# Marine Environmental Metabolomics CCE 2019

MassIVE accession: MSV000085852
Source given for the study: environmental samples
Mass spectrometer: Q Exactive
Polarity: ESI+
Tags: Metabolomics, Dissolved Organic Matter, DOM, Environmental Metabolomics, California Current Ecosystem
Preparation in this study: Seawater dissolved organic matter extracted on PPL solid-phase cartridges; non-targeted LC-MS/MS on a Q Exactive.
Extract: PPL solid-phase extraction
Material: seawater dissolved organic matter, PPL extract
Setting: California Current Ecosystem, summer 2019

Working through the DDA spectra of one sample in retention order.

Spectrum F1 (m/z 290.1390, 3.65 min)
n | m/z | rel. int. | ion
1 | 160.076 | 3 | C10H10NO+ loss of C6H10O3
2 | 188.071 | 11 | C11H10NO2+ loss of C5H10O2
3 | 218.081 | 69 | C12H12NO3+ loss of C4H8O
4 | 227.092 | 2 | 
5 | 227.128 | 2 | 
6 | 232.097 | 2 | 
7 | 237.113 | 3 | C13H17O4+ loss of C3H3N
8 | 240.102 | 6 | C15H14NO2+ loss of CH6O2
9 | 242.081 | 5 | C14H12NO3+ loss of C2H8O
10 | 255.086 | 2 | 
11 | 255.123 | 3 | 
12 | 257.105 | 2 | 
13 | 272.129 | 49 | C16H18NO3+ loss of H2O
14 | 290.140 | 100 | precursor
ID: C16H20NO4+; most likely C16H19NO4 as [M+H]+. No structure assigned.
Possible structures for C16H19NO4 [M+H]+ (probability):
  Balfourodine, COc1cccc2c(=O)c3c(n(C)c12)OC(C(C)(C)O)C3 (0.12)
  COc1cccc2c3c(c(=O)n(C)c12)CC(C(C)(C)O)O3 (0.12)
  COc1c2c(nc3c(OC)cccc13)OC(C)(C)C(O)C2 (0.07)
  COc1c2c(nc3c(OC)cccc13)OC(C(C)(C)O)C2 (0.04)
  none of these (0.65)

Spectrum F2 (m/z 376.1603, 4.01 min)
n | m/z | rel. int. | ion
1 | 217.086 | 33 | C13H13O3+ loss of C3H13NO6
2 | 231.102 | 31 | C14H15O3+ loss of C2H11NO6
3 | 235.096 | 37 | C13H15O4+ loss of C3H11NO5
4 | 249.112 | 44 | C14H17O4+ loss of C2H9NO5
5 | 253.107 | 32 | C13H17O5+ loss of C3H9NO4
6 | 259.096 | 30 | 
7 | 263.092 | 37 | C14H15O5+ loss of C2H11NO4
8 | 277.108 | 62 | C15H17O5+ loss of CH9NO4
9 | 281.102 | 41 | C14H17O6+ loss of C2H9NO3
10 | 295.118 | 89 | C15H19O6+ loss of CH7NO3
11 | 305.102 | 40 | C16H17O6+ loss of H9NO3
12 | 313.127 | 58 | 
13 | 323.113 | 100 | C16H19O7+ loss of 2 H2O + NH3
14 | 341.123 | 92 | 
ID: C16H26NO9+; most likely C16H22O9 as [M+NH4]+. No structure assigned.

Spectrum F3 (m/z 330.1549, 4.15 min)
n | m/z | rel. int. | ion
1 | 189.091 | 21 | C12H13O2+ loss of C3H11NO5
2 | 203.107 | 28 | C13H15O2+ loss of C2H9NO5
3 | 207.102 | 19 | C12H15O3+ loss of C3H9NO4
4 | 217.086 | 17 | C13H13O3+ loss of C2H11NO4
5 | 221.117 | 23 | C13H17O3+ loss of C2H7NO4
6 | 231.102 | 31 | C14H15O3+ loss of CH9NO4
7 | 235.096 | 22 | C13H15O4+ loss of C2H9NO3
8 | 249.112 | 60 | C14H17O4+ loss of CH7NO3
9 | 253.107 | 20 | C13H17O5+ loss of C2H7NO2
10 | 267.123 | 47 | C14H19O5+ loss of CH5NO2
11 | 277.107 | 63 | C15H17O5+ loss of 2 H2O + NH3
12 | 295.118 | 100 | C15H19O6+ loss of H2O + NH3
13 | 295.154 | 17 | 
14 | 313.128 | 64 | 
ID: C15H24NO7+; most likely C15H20O7 as [M+NH4]+. No structure assigned.

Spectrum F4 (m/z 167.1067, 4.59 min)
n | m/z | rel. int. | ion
1 | 79.055 | 14 | C6H7+ loss of C4H8O2
2 | 81.071 | 8 | C6H9+ loss of C4H6O2
3 | 84.960 | 8 | 
4 | 91.055 | 5 | C7H7+ loss of C3H8O2
5 | 93.070 | 17 | C7H9+ loss of C3H6O2
6 | 95.086 | 4 | 
7 | 105.070 | 11 | C8H9+ loss of C2H6O2
8 | 107.086 | 100 | C8H11+ loss of C2H4O2
9 | 109.065 | 26 | C7H9O+ loss of C3H6O
10 | 121.101 | 32 | C9H13+ loss of CH2O2
11 | 131.086 | 6 | C10H11+ loss of 2 H2O
12 | 139.112 | 5 | C9H15O+ loss of CO
13 | 149.096 | 48 | C10H13O+ loss of H2O
14 | 167.107 | 29 | precursor
ID: Composition C10H15O2+; not identified further.

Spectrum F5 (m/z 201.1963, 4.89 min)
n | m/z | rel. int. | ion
1 | 95.086 | 17 | C7H11+ loss of C4H14N2O
2 | 99.081 | 42 | C6H11O+ loss of C5H14N2
3 | 107.086 | 62 | C8H11+ loss of C3H14N2O
4 | 109.065 | 10 | C7H9O+ loss of C4H16N2
5 | 109.102 | 12 | C8H13+ loss of C3H12N2O
6 | 119.086 | 10 | 
7 | 123.081 | 11 | 
8 | 125.096 | 19 | 
9 | 137.096 | 21 | 
10 | 141.091 | 15 | 
11 | 142.159 | 100 | C9H20N+ loss of C2H5NO
12 | 155.106 | 10 | 
13 | 183.102 | 24 | 
14 | 201.196 | 40 | precursor
ID: C11H25N2O+; most likely C11H24N2O as [M+H]+. No structure assigned.

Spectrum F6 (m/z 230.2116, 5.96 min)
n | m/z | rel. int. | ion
1 | 83.050 | 4 | C5H7O+ loss of C8H21NO
2 | 107.086 | 3 | C8H11+ loss of C5H17NO2
3 | 118.087 | 8 | C5H12NO2+ loss of C8H16
4 | 135.081 | 8 | 
5 | 153.091 | 4 | 
6 | 156.175 | 67 | C10H22N+ loss of C3H6O2
7 | 163.075 | 8 | 
8 | 170.037 | 13 | 
9 | 195.066 | 2 | 
10 | 195.102 | 4 | 
11 | 198.032 | 18 | 
12 | 213.079 | 2 | 
13 | 213.112 | 15 | 
14 | 230.212 | 100 | precursor
ID: C13H28NO2+; most likely C13H27NO2 as [M+H]+. No structure assigned.

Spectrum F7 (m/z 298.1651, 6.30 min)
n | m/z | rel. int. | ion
1 | 83.050 | 2 | 
2 | 121.065 | 5 | C8H9O+ loss of C7H15NO4
3 | 135.081 | 7 | C9H11O+ loss of C6H13NO4
4 | 151.075 | 17 | C9H11O2+ loss of C6H13NO3
5 | 175.112 | 3 | 
6 | 179.070 | 4 | C10H11O3+ loss of C5H13NO2
7 | 189.127 | 6 | C13H17O+ loss of C2H7NO4
8 | 191.143 | 3 | 
9 | 193.122 | 4 | 
10 | 199.112 | 3 | 
11 | 217.122 | 38 | C14H17O2+ loss of CH7NO3
12 | 235.133 | 21 | C14H19O3+ loss of CH5NO2
13 | 263.128 | 50 | C15H19O4+ loss of H2O + NH3
14 | 281.138 | 100 | C15H21O5+ loss of NH3
ID: C15H24NO5+; most likely C15H20O5 as [M+NH4]+. No structure assigned.

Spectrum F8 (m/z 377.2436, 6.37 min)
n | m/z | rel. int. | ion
1 | 83.061 | 7 | C4H7N2+
2 | 105.070 | 2 | C8H9+
3 | 107.086 | 2 | C8H11+
4 | 109.076 | 6 | C6H9N2+
5 | 123.091 | 5 | C7H11N2+
6 | 132.080 | 3 | C9H10N+
7 | 147.092 | 5 | C9H11N2+
8 | 149.107 | 5 | C9H13N2+
9 | 175.123 | 7 | C11H15N2+
10 | 327.207 | 16 | C20H27N2O2+ loss of CH6O2
11 | 341.222 | 3 | 
12 | 345.217 | 4 | 
13 | 359.233 | 53 | C21H31N2O3+ loss of H2O
14 | 377.244 | 100 | precursor
ID: C21H33N2O4+; most likely C21H32N2O4 as [M+H]+. No structure assigned.

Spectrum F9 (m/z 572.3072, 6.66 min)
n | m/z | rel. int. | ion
1 | 111.044 | 80 | C6H7O2+
2 | 125.060 | 51 | C7H9O2+
3 | 133.101 | 63 | 
4 | 136.112 | 50 | 
5 | 153.055 | 75 | C8H9O3+
6 | 155.071 | 76 | C8H11O3+
7 | 169.086 | 68 | C9H13O3+
8 | 171.117 | 51 | C13H15+
9 | 173.081 | 90 | C8H13O4+
10 | 196.134 | 80 | C11H18NO2+
11 | 219.101 | 73 | C13H15O3+
12 | 287.165 | 80 | C18H23O3+
13 | 441.229 | 79 | C26H33O6+ loss of C2H13NO5
14 | 459.239 | 100 | C26H35O7+ loss of C2H11NO4
ID: Composition C28H46NO11+; not identified further.

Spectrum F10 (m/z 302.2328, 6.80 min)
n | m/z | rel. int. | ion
1 | 84.045 | 6 | C4H6NO+
2 | 87.045 | 1 | 
3 | 88.076 | 3 | 
4 | 116.071 | 25 | C5H10NO2+ loss of C11H22O2
5 | 130.086 | 91 | C6H12NO2+ loss of C10H20O2
6 | 190.107 | 6 | C8H16NO4+ loss of C8H16
7 | 228.196 | 100 | C13H26NO2+ loss of C3H6O2
8 | 267.123 | 1 | 
9 | 302.233 | 78 | precursor
ID: Composition C16H32NO4+; not identified further.

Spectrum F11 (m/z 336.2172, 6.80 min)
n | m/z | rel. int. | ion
1 | 105.070 | 18 | C8H9+
2 | 107.086 | 17 | C8H11+
3 | 142.123 | 15 | C8H16NO+ loss of C11H14O3
4 | 255.138 | 12 | C17H19O2+ loss of C2H11NO2
5 | 262.217 | 19 | C17H28NO+ loss of C2H2O3
6 | 272.201 | 26 | 
7 | 273.148 | 15 | C17H21O3+ loss of C2H9NO
8 | 283.133 | 12 | 
9 | 290.211 | 100 | C18H28NO2+ loss of CH2O2
10 | 300.196 | 13 | C19H26NO2+ loss of 2 H2O
11 | 301.144 | 24 | 
12 | 318.207 | 90 | C19H28NO3+ loss of H2O
13 | 319.155 | 28 | 
14 | 336.218 | 88 | precursor
ID: Composition C19H30NO4+; not identified further.

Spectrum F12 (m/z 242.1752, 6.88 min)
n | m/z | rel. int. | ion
1 | 95.086 | 7 | C7H11+ loss of C6H13NO3
2 | 107.086 | 8 | C8H11+ loss of C5H13NO3
3 | 109.065 | 5 | C7H9O+ loss of C6H15NO2
4 | 111.045 | 51 | C6H7O2+ loss of C7H17NO
5 | 125.060 | 11 | C7H9O2+ loss of C6H15NO
6 | 135.081 | 7 | 
7 | 135.117 | 16 | C10H15+ loss of C3H9NO3
8 | 145.101 | 15 | 
9 | 153.128 | 5 | C10H17O+ loss of C3H7NO2
10 | 163.112 | 25 | C11H15O+ loss of C2H9NO2
11 | 181.123 | 100 | C11H17O2+ loss of C2H7NO
12 | 206.154 | 10 | C13H20NO+ loss of 2 H2O
13 | 224.164 | 7 | C13H22NO2+ loss of H2O
14 | 242.174 | 11 | precursor
ID: Composition C13H24NO3+; not identified further.

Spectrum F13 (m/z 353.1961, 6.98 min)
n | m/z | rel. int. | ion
1 | 83.086 | 10 | C6H11+
2 | 93.070 | 22 | C7H9+
3 | 95.050 | 17 | C6H7O+
4 | 95.086 | 16 | C7H11+
5 | 97.065 | 18 | C6H9O+
6 | 109.065 | 12 | C7H9O+
7 | 111.081 | 33 | C7H11O+
8 | 119.086 | 11 | C9H11+
9 | 121.065 | 12 | C8H9O+
10 | 139.076 | 100 | C8H11O2+
11 | 147.081 | 9 | C10H11O+
12 | 157.086 | 78 | 
13 | 165.091 | 15 | C10H13O2+ loss of C9H16O4
14 | 335.147 | 9 | 
ID: C19H29O6+; most likely C19H28O6 as [M+H]+. No structure assigned.

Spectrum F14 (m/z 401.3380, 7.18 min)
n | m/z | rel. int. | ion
1 | 81.071 | 2 | 
2 | 95.050 | 3 | 
3 | 102.056 | 3 | 
4 | 107.086 | 3 | 
5 | 109.065 | 3 | 
6 | 109.102 | 2 | 
7 | 116.071 | 64 | C5H10NO2+
8 | 119.086 | 3 | 
9 | 123.081 | 2 | 
10 | 157.101 | 3 | 
11 | 214.180 | 100 | C12H24NO2+ loss of C10H21NO2
12 | 341.316 | 7 | C20H41N2O2+ loss of C2H4O2
13 | 383.188 | 3 | 
14 | 401.337 | 58 | precursor
ID: C22H45N2O4+; most likely C22H44N2O4 as [M+H]+. No structure assigned.

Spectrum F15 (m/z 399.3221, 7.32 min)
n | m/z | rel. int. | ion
1 | 84.045 | 2 | 
2 | 102.055 | 3 | 
3 | 116.071 | 69 | C5H10NO2+
4 | 156.138 | 1 | 
5 | 214.180 | 100 | C12H24NO2+ loss of C10H19NO2
6 | 241.191 | 1 | 
7 | 339.301 | 8 | C20H39N2O2+ loss of C2H4O2
8 | 399.322 | 45 | precursor
ID: Tentative composition C22H43N2O4+.

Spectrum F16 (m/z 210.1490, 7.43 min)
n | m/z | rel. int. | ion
1 | 88.022 | 20 | 
2 | 90.018 | 15 | 
3 | 109.065 | 2 | 
4 | 122.060 | 6 | C7H8NO+ loss of C5H12O
5 | 124.005 | 3 | 
6 | 124.076 | 2 | 
7 | 136.076 | 13 | C8H10NO+ loss of C4H10O
8 | 139.123 | 2 | 
9 | 149.084 | 4 | 
10 | 150.091 | 42 | C9H12NO+ loss of C3H8O
11 | 164.106 | 3 | 
12 | 164.143 | 2 | 
13 | 192.138 | 100 | C12H18NO+ loss of H2O
14 | 210.149 | 99 | precursor
ID: C12H20NO2+; most likely C12H19NO2 as [M+H]+. No structure assigned.

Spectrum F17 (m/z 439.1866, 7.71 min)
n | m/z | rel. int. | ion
1 | 107.086 | 2 | 
2 | 122.097 | 3 | 
3 | 150.092 | 100 | C9H12NO+
4 | 200.071 | 3 | 
5 | 214.087 | 2 | 
6 | 230.081 | 5 | C13H12NO3+
7 | 242.081 | 7 | C14H12NO3+ loss of C10H15NO3
8 | 284.092 | 11 | C16H14NO4+ loss of C8H13NO2
9 | 302.102 | 26 | C16H16NO5+ loss of C8H11NO
10 | 351.170 | 2 | 
11 | 379.166 | 9 | C22H23N2O4+ loss of C2H4O2
12 | 397.176 | 3 | 
13 | 421.178 | 3 | 
14 | 439.181 | 3 | 
ID: Tentative composition C24H27N2O6+.

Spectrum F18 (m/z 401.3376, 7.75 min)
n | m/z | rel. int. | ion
1 | 95.049 | 4 | C6H7O+
2 | 95.086 | 5 | C7H11+
3 | 107.086 | 5 | C8H11+
4 | 109.065 | 4 | 
5 | 109.101 | 4 | 
6 | 111.044 | 6 | C6H7O2+
7 | 116.071 | 73 | C5H10NO2+
8 | 135.080 | 4 | 
9 | 145.101 | 4 | 
10 | 201.112 | 6 | C10H17O4+
11 | 214.180 | 100 | C12H24NO2+ loss of C10H21NO2
12 | 341.317 | 7 | C20H41N2O2+ loss of C2H4O2
13 | 383.183 | 4 | 
14 | 401.337 | 52 | precursor
ID: C22H45N2O4+; most likely C22H44N2O4 as [M+H]+. No structure assigned.

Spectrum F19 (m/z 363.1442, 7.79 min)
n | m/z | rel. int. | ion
1 | 119.049 | 15 | C8H7O+
2 | 197.097 | 17 | C14H13O+ loss of C5H10O6
3 | 225.091 | 27 | C15H13O2+ loss of C4H10O5
4 | 227.107 | 19 | C15H15O2+ loss of C4H8O5
5 | 239.107 | 24 | C16H15O2+ loss of C3H8O5
6 | 243.102 | 20 | C15H15O3+ loss of C4H8O4
7 | 267.102 | 28 | C17H15O3+ loss of C2H8O4
8 | 271.097 | 17 | C16H15O4+ loss of C3H8O3
9 | 285.112 | 36 | C17H17O4+ loss of C2H6O3
10 | 299.128 | 18 | C18H19O4+ loss of CH2O2 + H2O
11 | 313.108 | 24 | C18H17O5+ loss of CH6O2
12 | 331.118 | 78 | C18H19O6+ loss of CH4O
13 | 345.133 | 100 | C19H21O6+ loss of H2O
14 | 363.143 | 32 | precursor
ID: Composition C19H23O7+; not identified further.

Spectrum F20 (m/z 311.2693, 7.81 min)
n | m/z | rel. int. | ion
1 | 81.071 | 1 | 
2 | 95.086 | 2 | 
3 | 96.081 | 5 | C6H10N+
4 | 107.086 | 2 | 
5 | 113.108 | 5 | C6H13N2+ loss of C12H22O2
6 | 114.092 | 18 | C6H12NO+ loss of C12H23NO
7 | 115.076 | 2 | 
8 | 180.175 | 3 | C12H22N+ loss of C6H13NO2
9 | 197.202 | 17 | C12H25N2+ loss of C6H10O2
10 | 198.185 | 12 | C12H24NO+ loss of C6H11NO
11 | 205.086 | 2 | 
12 | 293.259 | 64 | C18H33N2O+ loss of H2O
13 | 294.243 | 2 | 
14 | 311.270 | 100 | precursor
ID: Composition C18H35N2O2+; not identified further.
Possible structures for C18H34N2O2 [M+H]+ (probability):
  1,8-diazacycloicosane-2,9-dione, O=C1CCCCCCCCCCCNC(=O)CCCCCN1 (0.43)
  none of these (0.57)

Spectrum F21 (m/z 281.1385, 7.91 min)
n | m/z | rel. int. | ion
1 | 99.045 | 52 | C5H7O2+ loss of C10H14O3
2 | 109.065 | 30 | C7H9O+ loss of C8H12O4
3 | 151.076 | 49 | C9H11O2+ loss of C6H10O3
4 | 153.055 | 100 | C8H9O3+ loss of C7H12O2
5 | 175.112 | 28 | C12H15O+ loss of C3H6O4
6 | 189.091 | 27 | C12H13O2+ loss of C3H8O3
7 | 203.107 | 49 | C13H15O2+ loss of C2H6O3
8 | 221.117 | 43 | C13H17O3+ loss of C2H4O2
9 | 231.102 | 66 | C14H15O3+ loss of CH6O2
10 | 235.132 | 27 | 
11 | 249.112 | 73 | C14H17O4+ loss of CH4O
12 | 263.164 | 33 | 
13 | 267.123 | 30 | C14H19O5+ loss of CH2
14 | 281.140 | 39 | precursor
ID: C15H21O5+; most likely C15H20O5 as [M+H]+. No structure assigned.

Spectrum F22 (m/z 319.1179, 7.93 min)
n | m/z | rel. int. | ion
1 | 167.071 | 14 | C9H11O3+ loss of C8H8O3
2 | 171.081 | 13 | C12H11O+ loss of C5H8O5
3 | 173.096 | 16 | 
4 | 185.096 | 16 | C13H13O+ loss of C4H6O5
5 | 213.091 | 21 | C14H13O2+ loss of C3H6O4
6 | 217.086 | 11 | C13H13O3+ loss of C4H6O3
7 | 227.107 | 12 | C15H15O2+ loss of C2H4O4
8 | 231.102 | 14 | C14H15O3+ loss of C3H4O3
9 | 241.086 | 14 | C15H13O3+ loss of C2H6O3
10 | 255.102 | 13 | C16H15O3+ loss of CH2O2 + H2O
11 | 259.097 | 82 | C15H15O4+ loss of C2H4O2
12 | 273.112 | 100 | C16H17O4+ loss of CH2O2
13 | 301.107 | 17 | C17H17O5+ loss of H2O
14 | 319.118 | 28 | precursor
ID: C17H19O6+; most likely C17H18O6 as [M+H]+. No structure assigned.

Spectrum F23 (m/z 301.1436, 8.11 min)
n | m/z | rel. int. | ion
1 | 81.034 | 4 | C5H5O+
2 | 107.086 | 2 | C8H11+ loss of C10H10O4
3 | 109.029 | 11 | C6H5O2+ loss of C12H16O2
4 | 121.029 | 2 | C7H5O2+ loss of C11H16O2
5 | 145.102 | 2 | 
6 | 173.096 | 2 | 
7 | 217.086 | 3 | C13H13O3+ loss of C5H8O
8 | 241.122 | 3 | 
9 | 255.138 | 3 | C17H19O2+ loss of CH2O2
10 | 256.134 | 3 | 
11 | 257.118 | 5 | C16H17O3+ loss of C2H4O
12 | 283.133 | 11 | C18H19O3+ loss of H2O
13 | 283.169 | 3 | 
14 | 301.144 | 100 | precursor
ID: Composition C18H21O4+; not identified further.

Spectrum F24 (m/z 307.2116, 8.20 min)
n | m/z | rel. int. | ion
1 | 95.086 | 25 | C7H11+
2 | 97.065 | 31 | C6H9O+
3 | 109.065 | 16 | C7H9O+ loss of C8H22O5
4 | 113.097 | 64 | C7H13O+ loss of C8H18O5
5 | 155.107 | 100 | C9H15O2+ loss of C6H16O4
6 | 157.122 | 95 | C9H17O2+ loss of C6H14O4
7 | 159.117 | 17 | C12H15+ loss of C3H16O6
8 | 187.112 | 18 | 
9 | 189.128 | 18 | C13H17O+ loss of C2H14O5
10 | 231.138 | 16 | 
11 | 247.133 | 17 | 
12 | 271.170 | 20 | 
13 | 289.144 | 18 | 
14 | 289.180 | 31 | 
ID: C15H31O6+; most likely C15H30O6 as [M+H]+. No structure assigned.
Possible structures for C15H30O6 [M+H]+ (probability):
  2-[2-[2-(2-hydroxyethoxy)ethoxy]ethoxy]ethyl heptanoate, CCCCCCC(=O)OCCOCCOCCOCCO (0.44)
  none of these (0.56)

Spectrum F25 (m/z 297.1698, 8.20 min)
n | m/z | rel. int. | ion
1 | 95.050 | 27 | C6H7O+
2 | 109.065 | 30 | C7H9O+ loss of C9H16O4
3 | 111.081 | 43 | C7H11O+ loss of C9H14O4
4 | 139.076 | 33 | C8H11O2+ loss of C8H14O3
5 | 151.075 | 22 | C9H11O2+ loss of C7H14O3
6 | 171.102 | 50 | C9H15O3+ loss of C7H10O2
7 | 187.112 | 38 | C13H15O+ loss of C3H10O4
8 | 193.123 | 100 | C12H17O2+ loss of C4H8O3
9 | 219.138 | 46 | C14H19O2+ loss of C2H6O3
10 | 243.138 | 21 | C16H19O2+ loss of 3 H2O
11 | 261.149 | 45 | C16H21O3+ loss of 2 H2O
12 | 265.144 | 22 | C15H21O4+ loss of CH4O
13 | 279.160 | 22 | C16H23O4+ loss of H2O
14 | 280.163 | 22 | 
ID: C16H25O5+; most likely C16H24O5 as [M+H]+. No structure assigned.

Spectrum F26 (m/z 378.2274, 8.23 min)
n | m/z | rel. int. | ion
1 | 95.050 | 76 | C6H7O+
2 | 95.086 | 35 | C7H11+
3 | 107.086 | 44 | C8H11+
4 | 121.102 | 33 | C9H13+
5 | 123.081 | 27 | C8H11O+
6 | 137.096 | 25 | C9H13O+
7 | 139.112 | 29 | C9H15O+
8 | 163.112 | 36 | C11H15O+
9 | 165.091 | 100 | C10H13O2+
10 | 315.160 | 28 | C19H23O4+ loss of C2H9NO
11 | 343.154 | 28 | 
12 | 343.191 | 33 | C21H27O4+ loss of H2O + NH3
13 | 361.165 | 35 | 
14 | 361.202 | 24 | C21H29O5+ loss of NH3
ID: Composition C21H32NO5+; not identified further.

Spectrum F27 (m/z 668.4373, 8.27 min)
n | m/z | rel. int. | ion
1 | 85.065 | 7 | C5H9O+
2 | 88.040 | 32 | C3H6NO2+
3 | 93.071 | 10 | C7H9+
4 | 95.086 | 7 | C7H11+
5 | 107.086 | 10 | C8H11+
6 | 111.081 | 10 | C7H11O+
7 | 119.086 | 9 | C9H11+
8 | 121.102 | 13 | C9H13+
9 | 133.101 | 8 | 
10 | 155.107 | 9 | C9H15O2+
11 | 280.191 | 7 | C16H26NO3+
12 | 298.202 | 10 | C16H28NO4+
13 | 650.428 | 15 | C36H60NO9+ loss of H2O
14 | 668.438 | 100 | precursor
ID: Composition C36H62NO10+; not identified further.

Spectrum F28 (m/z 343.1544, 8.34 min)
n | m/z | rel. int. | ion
1 | 105.070 | 5 | C8H9+
2 | 107.086 | 5 | C8H11+
3 | 119.086 | 4 | 
4 | 121.029 | 46 | C7H5O2+
5 | 133.102 | 5 | 
6 | 145.101 | 5 | 
7 | 157.101 | 4 | 
8 | 161.096 | 4 | C11H13O+ loss of C9H10O4
9 | 195.117 | 4 | 
10 | 297.186 | 4 | 
11 | 311.128 | 100 | C19H19O4+ loss of CH4O
12 | 325.149 | 5 | 
13 | 325.179 | 5 | 
14 | 343.153 | 21 | precursor
ID: Composition C20H23O5+; not identified further.

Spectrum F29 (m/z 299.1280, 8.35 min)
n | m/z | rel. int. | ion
1 | 107.086 | 3 | 
2 | 108.021 | 6 | 
3 | 119.086 | 3 | 
4 | 125.060 | 4 | 
5 | 131.086 | 5 | C10H11+ loss of C8H8O4
6 | 135.045 | 4 | 
7 | 147.044 | 3 | 
8 | 147.081 | 4 | 
9 | 159.081 | 7 | C11H11O+ loss of C7H8O3
10 | 187.076 | 69 | C12H11O2+ loss of C6H8O2
11 | 215.070 | 3 | 
12 | 243.065 | 100 | C14H11O4+ loss of C4H8
13 | 281.154 | 4 | 
14 | 299.128 | 99 | precursor
ID: Composition C18H19O4+; not identified further.

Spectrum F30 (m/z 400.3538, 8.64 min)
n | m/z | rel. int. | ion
1 | 93.070 | 4 | 
2 | 95.086 | 4 | 
3 | 105.070 | 4 | 
4 | 109.065 | 4 | C7H9O+
5 | 121.102 | 4 | C9H13+
6 | 135.080 | 4 | C9H11O+
7 | 170.154 | 60 | C10H20NO+
8 | 214.180 | 100 | C12H24NO2+ loss of C10H22N2O
9 | 287.165 | 4 | 
10 | 305.174 | 4 | 
11 | 339.301 | 20 | C20H39N2O2+ loss of C2H7NO
12 | 347.186 | 4 | 
13 | 365.197 | 5 | 
14 | 400.355 | 19 | precursor
ID: C22H46N3O3+; most likely C22H45N3O3 as [M+H]+. No structure assigned.
Possible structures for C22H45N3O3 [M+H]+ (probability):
  CCCCCCCC(=O)NCCN(CCO)CCNC(=O)CCCCCCC (0.20)
  CCCCCCCC(=O)NCCNCCN(CCO)C(=O)CCCCCCC (in silico) (0.03)
  none of these (0.77)
